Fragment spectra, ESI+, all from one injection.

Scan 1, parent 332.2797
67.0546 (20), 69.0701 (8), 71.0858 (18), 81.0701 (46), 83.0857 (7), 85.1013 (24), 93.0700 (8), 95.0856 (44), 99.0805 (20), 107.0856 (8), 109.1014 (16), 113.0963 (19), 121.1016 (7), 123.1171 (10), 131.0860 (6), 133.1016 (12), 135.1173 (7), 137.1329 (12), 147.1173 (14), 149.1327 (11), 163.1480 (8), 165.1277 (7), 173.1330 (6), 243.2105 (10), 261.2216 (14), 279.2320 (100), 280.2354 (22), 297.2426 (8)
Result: Ion C18H38NO4+, likely [M+NH4]+ of C18H34O4; structure open. Elutes at 4.8 min.
Assigned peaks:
- 67.0546 C5H7+
- 69.0701 C5H9+
- 71.0858 C5H11+
- 81.0701 C6H9+
- 83.0857 C6H11+
- 85.1013 C6H13+
- 93.0700 C7H9+
- 95.0856 C7H11+
- 99.0805 C6H11O+
- 107.0856 C8H11+
- 109.1014 C8H13+
- 113.0963 C7H13O+
- 121.1016 C9H13+
- 123.1171 C9H15+
- 131.0860 C10H11+
- 133.1016 C10H13+
- 135.1173 C10H15+
- 137.1329 C10H17+
- 147.1173 C11H15+
- 149.1327 C11H17+
- 163.1480 C12H19+
- 165.1277 C11H17O+
- 173.1330 C13H17+
- 243.2105 C18H27+
- 261.2216 C18H29O+
- 279.2320 C18H31O2+
- 297.2426 C18H33O3+

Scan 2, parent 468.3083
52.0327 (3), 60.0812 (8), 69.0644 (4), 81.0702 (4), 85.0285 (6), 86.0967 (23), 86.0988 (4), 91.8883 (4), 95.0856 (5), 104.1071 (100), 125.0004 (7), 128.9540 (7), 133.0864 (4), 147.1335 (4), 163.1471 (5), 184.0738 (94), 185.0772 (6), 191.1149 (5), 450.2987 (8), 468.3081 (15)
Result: LPC 14:0, C22H46NO7P, [M+H]+; lysophosphatidylcholine by its class-specific fragments. Branching and the place of the chain on the backbone are not determined. Elutes at 4.8 min.
Assigned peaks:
- 60.0812 C3H10N+
- 81.0702 C6H9+
- 85.0285 C4H5O2+
- 86.0967 C5H12N+
- 95.0856 C7H11+
- 104.1071 C5H14NO+
- 125.0004 C2H6O4P+
- 133.0864 C6H13O3+
- 184.0738 C5H15NO4P+
- 450.2987 C22H45NO6P+
- 468.3081 C22H47NO7P+ (precursor)

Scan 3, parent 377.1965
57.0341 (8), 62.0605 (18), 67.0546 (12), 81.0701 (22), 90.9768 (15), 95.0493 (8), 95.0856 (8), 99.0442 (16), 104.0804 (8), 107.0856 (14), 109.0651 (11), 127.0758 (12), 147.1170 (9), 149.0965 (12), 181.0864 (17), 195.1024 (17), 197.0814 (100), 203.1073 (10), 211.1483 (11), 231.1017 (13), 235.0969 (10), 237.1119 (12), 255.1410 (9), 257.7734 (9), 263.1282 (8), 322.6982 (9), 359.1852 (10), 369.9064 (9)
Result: Best ion formula, uncertain: C21H29O6+. Elutes at 5.0 min.
Assigned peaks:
- 57.0341 C3H5O+
- 67.0546 C5H7+
- 81.0701 C6H9+
- 95.0493 C6H7O+
- 95.0856 C7H11+
- 99.0442 C5H7O2+
- 107.0856 C8H11+
- 109.0651 C7H9O+
- 127.0758 C7H11O2+
- 147.1170 C11H15+
- 149.0965 C10H13O+
- 181.0864 C10H13O3+
- 195.1024 C11H15O3+
- 197.0814 C10H13O4+
- 203.1073 C13H15O2+
- 211.1483 C16H19+
- 231.1017 C14H15O3+
- 235.0969 C13H15O4+
- 237.1119 C13H17O4+
- 263.1282 C15H19O4+
- 359.1852 C21H27O5+

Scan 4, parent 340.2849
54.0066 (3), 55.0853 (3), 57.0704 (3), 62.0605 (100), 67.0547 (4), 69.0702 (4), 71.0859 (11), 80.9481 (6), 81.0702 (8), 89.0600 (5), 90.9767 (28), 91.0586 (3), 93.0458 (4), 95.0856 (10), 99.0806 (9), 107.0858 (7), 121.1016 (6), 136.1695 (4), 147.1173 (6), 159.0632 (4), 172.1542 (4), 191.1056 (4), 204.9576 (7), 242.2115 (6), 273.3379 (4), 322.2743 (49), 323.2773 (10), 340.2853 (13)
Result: Ion C20H38NO3+, likely [M+H]+ of C20H37NO3; structure open. Likely class: Organonitrogen compounds. Elutes at 5.0 min.
Assigned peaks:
- 62.0605 C2H8NO+
- 69.0702 C5H9+
- 71.0859 C5H11+
- 81.0702 C6H9+
- 95.0856 C7H11+
- 99.0806 C6H11O+
- 107.0858 C8H11+
- 121.1016 C9H13+
- 147.1173 C11H15+
- 242.2115 C14H28NO2+
- 322.2743 C20H36NO2+
- 340.2853 C20H38NO3+ (precursor)

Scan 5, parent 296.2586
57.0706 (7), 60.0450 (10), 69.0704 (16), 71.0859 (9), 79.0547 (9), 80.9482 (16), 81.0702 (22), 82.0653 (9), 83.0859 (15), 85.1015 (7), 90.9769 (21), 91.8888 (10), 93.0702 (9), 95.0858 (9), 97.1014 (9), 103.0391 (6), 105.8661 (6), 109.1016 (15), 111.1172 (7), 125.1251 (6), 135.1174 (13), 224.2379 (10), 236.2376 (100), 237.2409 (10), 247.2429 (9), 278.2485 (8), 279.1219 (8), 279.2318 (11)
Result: Ion formula C18H34NO2+; adduct and structure open. Elutes at 5.2 min.
Assigned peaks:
- 57.0706 C4H9+
- 60.0450 C2H6NO+
- 69.0704 C5H9+
- 71.0859 C5H11+
- 79.0547 C6H7+
- 81.0702 C6H9+
- 82.0653 C5H8N+
- 83.0859 C6H11+
- 85.1015 C6H13+
- 93.0702 C7H9+
- 95.0858 C7H11+
- 97.1014 C7H13+
- 109.1016 C8H13+
- 111.1172 C8H15+
- 135.1174 C10H15+
- 224.2379 C15H30N+
- 236.2376 C16H30N+
- 278.2485 C18H32NO+
- 279.2318 C18H31O2+

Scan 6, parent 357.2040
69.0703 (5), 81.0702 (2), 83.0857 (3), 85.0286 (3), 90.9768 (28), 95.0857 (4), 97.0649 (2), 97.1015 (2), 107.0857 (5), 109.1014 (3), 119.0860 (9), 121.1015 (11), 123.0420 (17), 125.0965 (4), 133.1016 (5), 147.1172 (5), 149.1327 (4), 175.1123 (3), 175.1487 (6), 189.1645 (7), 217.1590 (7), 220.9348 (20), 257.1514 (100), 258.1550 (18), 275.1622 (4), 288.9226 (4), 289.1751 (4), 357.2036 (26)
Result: Ion C20H30NaO4+, likely [M+Na]+ of C20H30O4; structure open. Elutes at 5.4 min.
Candidates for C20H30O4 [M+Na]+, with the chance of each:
- Crispanone, CC=C(C)C(=O)OC1C=C(C)CCC2(O)C(C(C)C)CC(=O)C12C: 12%
- CC=C(C)C(=O)OC1C=C(C(=O)O)CCC=C(C)CCCC1(C)C: 12%
- Lapidine, CC=C(C)C(=O)OC1CC(C)=CC(=O)C2(C)CCC(O)(C(C)C)C12: 5%
- none of these: 71%
Assigned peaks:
- 69.0703 C5H9+
- 107.0857 C8H11+
- 119.0860 C9H11+
- 121.1015 C9H13+
- 123.0420 C5H8NaO2+
- 133.1016 C10H13+
- 147.1172 C11H15+
- 149.1327 C11H17+
- 175.1487 C13H19+
- 189.1645 C14H21+
- 217.1590 C15H21O+
- 257.1514 C15H22NaO2+
- 275.1622 C15H24NaO3+
- 357.2036 C20H30NaO4+ (precursor)

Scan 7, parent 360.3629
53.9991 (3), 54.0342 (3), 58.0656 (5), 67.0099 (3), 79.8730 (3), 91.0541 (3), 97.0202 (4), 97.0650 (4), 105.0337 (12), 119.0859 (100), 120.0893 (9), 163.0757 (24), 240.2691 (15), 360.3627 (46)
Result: Ion C25H46N+, likely [M]+ of C25H46N; structure open. Likely class: Benzene and substituted derivatives. Elutes at 5.7 min.
Candidates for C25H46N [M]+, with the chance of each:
- (4-ethylphenyl)methyl-dimethyl-tetradecylazanium, CCCCCCCCCCCCCC[N+](C)(C)Cc1ccc(CC)cc1: 47%
- none of these: 53%
Assigned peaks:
- 58.0656 C3H8N+
- 119.0859 C9H11+
- 240.2691 C16H34N+
- 360.3627 C25H46N+ (precursor)

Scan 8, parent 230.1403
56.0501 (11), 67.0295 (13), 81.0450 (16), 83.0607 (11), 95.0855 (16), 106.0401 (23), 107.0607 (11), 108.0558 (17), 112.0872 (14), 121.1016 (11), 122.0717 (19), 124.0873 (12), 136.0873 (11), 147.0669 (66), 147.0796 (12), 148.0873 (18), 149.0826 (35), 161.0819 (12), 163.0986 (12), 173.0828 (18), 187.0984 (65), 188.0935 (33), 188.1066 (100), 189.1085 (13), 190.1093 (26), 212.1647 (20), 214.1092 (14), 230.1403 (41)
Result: Ion formula C12H16N5+; adduct and structure open. This ion alone may not settle the call. Elutes at 7.6 min.
Assigned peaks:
- 56.0501 C3H6N+
- 67.0295 C3H3N2+
- 81.0450 C4H5N2+
- 83.0607 C4H7N2+
- 95.0855 C7H11+
- 106.0401 C5H4N3+
- 107.0607 C6H7N2+
- 108.0558 C5H6N3+
- 112.0872 C5H10N3+
- 121.1016 C9H13+
- 122.0717 C6H8N3+
- 124.0873 C6H10N3+
- 136.0873 C7H10N3+
- 147.0669 C7H7N4+
- 147.0796 C8H9N3+•
- 148.0873 C8H10N3+
- 149.0826 C7H9N4+
- 161.0819 C8H9N4+
- 163.0986 C8H11N4+
- 173.0828 C9H9N4+
- 187.0984 C10H11N4+
- 188.0935 C9H10N5+
- 188.1066 C10H12N4+•
- 190.1093 C9H12N5+
- 214.1092 C11H12N5+
- 230.1403 C12H16N5+ (precursor)

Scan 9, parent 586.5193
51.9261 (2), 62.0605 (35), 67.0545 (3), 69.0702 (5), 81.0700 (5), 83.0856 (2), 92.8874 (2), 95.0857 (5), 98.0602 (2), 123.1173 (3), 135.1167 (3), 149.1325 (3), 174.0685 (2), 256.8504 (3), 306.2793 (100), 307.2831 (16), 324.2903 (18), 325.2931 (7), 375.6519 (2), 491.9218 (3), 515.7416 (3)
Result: Ion C38H68NO3+, likely [M+H]+ of C38H67NO3; structure open. Likely class: Fatty Acyls. Elutes at 8.0 min.
Candidates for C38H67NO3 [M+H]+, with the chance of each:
- CCCCCC=CCC=CCCCCCCCC(=O)NCCOC(=O)CCCCCCCC=CCC=CCCCCC (in silico): 17%
- CCCCCC=CCC=CCCCCCCCC(=O)N(CCO)C(=O)CCCCCCCC=CCC=CCCCCC: 14%
- none of these: 69%
Assigned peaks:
- 62.0605 C2H8NO+
- 69.0702 C5H9+
- 81.0700 C6H9+
- 95.0857 C7H11+
- 306.2793 C20H36NO+
- 324.2903 C20H38NO2+

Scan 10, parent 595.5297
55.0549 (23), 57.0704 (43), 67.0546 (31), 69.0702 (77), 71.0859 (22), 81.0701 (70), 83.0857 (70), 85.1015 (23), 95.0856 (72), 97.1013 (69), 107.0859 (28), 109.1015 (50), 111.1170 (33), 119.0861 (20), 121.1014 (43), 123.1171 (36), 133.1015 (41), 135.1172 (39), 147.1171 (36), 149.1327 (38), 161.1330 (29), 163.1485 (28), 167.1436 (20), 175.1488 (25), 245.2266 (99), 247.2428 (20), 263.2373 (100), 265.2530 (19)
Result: Ion formula C37H71O5+; adduct and structure open. Likely class: Fatty Acyls. Elutes at 8.0 min.
Assigned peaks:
- 55.0549 C4H7+
- 57.0704 C4H9+
- 67.0546 C5H7+
- 69.0702 C5H9+
- 71.0859 C5H11+
- 81.0701 C6H9+
- 83.0857 C6H11+
- 85.1015 C6H13+
- 95.0856 C7H11+
- 97.1013 C7H13+
- 107.0859 C8H11+
- 109.1015 C8H13+
- 111.1170 C8H15+
- 119.0861 C9H11+
- 121.1014 C9H13+
- 123.1171 C9H15+
- 133.1015 C10H13+
- 135.1172 C10H15+
- 147.1171 C11H15+
- 149.1327 C11H17+
- 161.1330 C12H17+
- 163.1485 C12H19+
- 167.1436 C11H19O+
- 175.1488 C13H19+
- 245.2266 C18H29+
- 247.2428 C18H31+
- 263.2373 C18H31O+
- 265.2530 C18H33O+

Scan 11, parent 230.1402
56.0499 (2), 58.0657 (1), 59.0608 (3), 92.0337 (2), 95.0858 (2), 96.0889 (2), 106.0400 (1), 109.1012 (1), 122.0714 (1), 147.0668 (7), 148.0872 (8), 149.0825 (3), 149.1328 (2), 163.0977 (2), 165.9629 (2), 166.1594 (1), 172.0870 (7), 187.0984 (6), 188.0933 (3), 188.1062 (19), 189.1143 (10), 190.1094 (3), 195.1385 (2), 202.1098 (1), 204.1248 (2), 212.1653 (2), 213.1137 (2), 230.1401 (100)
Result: Best ion formula, uncertain: C12H16N5+. Elutes at 8.2 min.
Assigned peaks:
- 56.0499 C3H6N+
- 58.0657 C3H8N+
- 59.0608 C2H7N2+
- 95.0858 C7H11+
- 106.0400 C5H4N3+
- 109.1012 C8H13+
- 122.0714 C6H8N3+
- 147.0668 C7H7N4+
- 148.0872 C8H10N3+
- 149.0825 C7H9N4+
- 163.0977 C8H11N4+
- 172.0870 C10H10N3+
- 187.0984 C10H11N4+
- 188.0933 C9H10N5+
- 188.1062 C10H12N4+•
- 189.1143 C10H13N4+
- 202.1098 C10H12N5+
- 204.1248 C10H14N5+
- 213.1137 C12H13N4+
- 230.1401 C12H16N5+ (precursor)

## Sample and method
Organism or sample type: Homo sapiens
MS platform: Q Exactive
Preparation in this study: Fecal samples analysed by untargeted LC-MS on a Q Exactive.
Material: feces
Clinical group: inflammatory bowel disease
Study: IBD Stool Samples Metabolomics
